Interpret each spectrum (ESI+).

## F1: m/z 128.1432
55.9348 <16>
59.9306 <29>
69.0702 <172> [C5H9+ (C3H9N lost)]
85.0069 <17>
86.0962 <25> [C5H12N+ (C3H6 lost)]
87.0187 <20>
88.0757 <86>
104.9517 <17>
118.9671 <32>
128.1433 <999> [precursor]
Interpretation: Likely formula C8H17N ([M+H]+, ion C8H18N+). (p = 0.96). Retention 8.7 min.
Candidates, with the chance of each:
Coniine, CCCC1CCCCN1 as [M+H]+ (5%)
heptaminol, CC(N)CCCC(C)(C)O as [M+H-H2O]+ (4%)
azonane, C1CCCCNCCC1 as [M+H]+ (4%)
not listed (87%)

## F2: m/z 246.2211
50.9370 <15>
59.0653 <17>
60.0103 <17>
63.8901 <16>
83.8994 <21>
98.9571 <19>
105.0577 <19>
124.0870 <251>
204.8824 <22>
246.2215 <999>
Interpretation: No annotation. Retention 8.8 min.

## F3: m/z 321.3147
55.0548 <225> [C4H7+]
57.0703 <223> [C4H9+]
67.0546 <225> [C5H7+]
69.0702 <511> [C5H9+]
71.0859 <158> [C5H11+]
81.0700 <379> [C6H9+]
83.0856 <580> [C6H11+]
93.0701 <75> [C7H9+]
95.0855 <445> [C7H11+]
97.0652 <46> [C6H9O+]
97.1013 <478> [C7H13+]
107.0856 <52> [C8H11+]
109.1014 <258> [C8H13+]
111.1170 <249> [C8H15+]
121.1012 <139> [C9H13+]
123.1167 <223> [C9H15+]
125.1323 <65> [C9H17+]
135.1166 <184> [C10H15+]
137.1319 <48> [C10H17+]
149.1323 <62> [C11H17+]
303.3049 <253> [C22H39+ (H2O lost)]
321.3147 <999> [precursor]
Interpretation: The ion is C22H41O+. (p = 1.00). Retention 9.0 min.

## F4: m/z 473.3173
57.0703 <93> [C4H9+]
249.0671 <325> [C13H14O3P+]
305.1294 <485> [C17H22O3P+]
306.1324 <44>
361.1926 <999> [C21H30O3P+]
362.1951 <103>
417.2551 <308> [C25H38O3P+ (C4H8 lost)]
418.2590 <42>
473.3175 <44> [precursor]
Interpretation: Likely formula C29H45O3P ([M+H]+, ion C29H46O3P+). (p = 0.94). Retention 9.1 min.
Candidates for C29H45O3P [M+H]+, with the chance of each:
CC(C)(C)c1ccc(OP(C)(=O)Oc2ccc(C(C)(C)C)cc2C(C)(C)C)c(C(C)(C)C)c1 (25%)
bis(2,4-ditert-butylphenyl) methyl phosphite, COP(Oc1ccc(C(C)(C)C)cc1C(C)(C)C)Oc1ccc(C(C)(C)C)cc1C(C)(C)C (14%)
Cc1cc(C(C)(C)C)c(OP(O)Oc2ccc(C(C)(C)C)cc2C(C)(C)C)c(C(C)(C)C)c1 (11%)
not listed (50%)

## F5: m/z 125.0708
79.0544 <95>
83.0604 <139> [C4H7N2+ (C2H2O lost)]
84.0445 <390> [C4H6NO+ (C2H3N lost)]
84.0557 <119>
102.9564 <26>
106.0651 <236>
107.0603 <98> [C6H7N2+ (H2O lost)]
107.0675 <32>
108.0631 <18>
116.9718 <82>
125.0707 <999> [precursor]
Interpretation: The ion is C6H9N2O+. (p = 1.00). Retention 9.2 min.

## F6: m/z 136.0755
93.0697 <5>
106.0650 <7> [C7H8N+ (CH2O lost)]
108.0807 <65> [C7H10N+ (CO lost)]
121.0885 <51>
124.0757 <160>
136.0757 <999> [precursor]
Interpretation: The ion is C8H10NO+. (p = 0.99). Retention 9.5 min.

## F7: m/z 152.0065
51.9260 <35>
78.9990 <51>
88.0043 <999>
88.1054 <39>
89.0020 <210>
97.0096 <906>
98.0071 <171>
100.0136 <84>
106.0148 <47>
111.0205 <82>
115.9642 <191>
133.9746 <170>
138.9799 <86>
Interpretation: Not annotated. Retention 11.6 min.

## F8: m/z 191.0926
51.0186 <18>
58.8994 <20>
66.0344 <25> [C4H4N+]
84.0445 <31> [C4H6NO+]
93.9523 <27>
107.0603 <114> [C6H7N2+ (C3H4N2O lost)]
109.0395 <39> [C5H5N2O+ (C4H6N2 lost)]
125.0709 <111> [C6H9N2O+ (C3H2N2 lost)]
127.1686 <24>
148.0869 <43> [C8H10N3+ (HNCO lost)]
149.0822 <43> [C7H9N4+ (C2H2O lost)]
150.0540 <21> [C6H6N4O+•]
150.0660 <47> [C7H8N3O+ (C2H3N lost)]
191.0928 <999> [precursor]
Interpretation: The ion is C9H11N4O+. (p = 1.00). Retention 11.7 min.

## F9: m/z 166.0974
82.0652 <31> [C5H8N+ (C3H4N2O lost)]
84.0444 <32> [C4H6NO+ (C4H6N2 lost)]
84.9458 <42>
102.9482 <49>
102.9560 <41>
107.0602 <36> [C6H7N2+ (C2H5NO lost)]
108.0444 <37> [C6H6NO+ (C2H6N2 lost)]
115.9640 <113>
116.9717 <94>
121.0761 <143> [C7H9N2+ (CH3NO lost)]
123.0917 <35> [C7H11N2+ (HNCO lost)]
124.0868 <722> [C6H10N3+ (C2H2O lost)]
125.0711 <178> [C6H9N2O+ (C2H3N lost)]
125.0821 <114>
125.9645 <70>
125.9722 <53>
138.1022 <37> [C7H12N3+ (CO lost)]
142.9669 <423>
143.9752 <29>
148.0865 <45> [C8H10N3+ (H2O lost)]
149.0710 <697> [C8H9N2O+ (NH3 lost)]
166.0974 <999> [precursor]
Interpretation: The ion is C8H12N3O+. (p = 0.93). Retention 11.7 min.

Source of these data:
Mass spectrometer: Q Exactive
Study design: Rat plasma metabolomics from a sleep study in Sprague-Dawley rats. Design crosses diet (prebiotic vs control chow), circadian disruption (CDR vs normal light-dark cycle) and social defeat (SD vs home cage control).
Run type: blank
Method: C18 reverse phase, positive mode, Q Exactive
Data set: ONR Primary - Rat - plasma
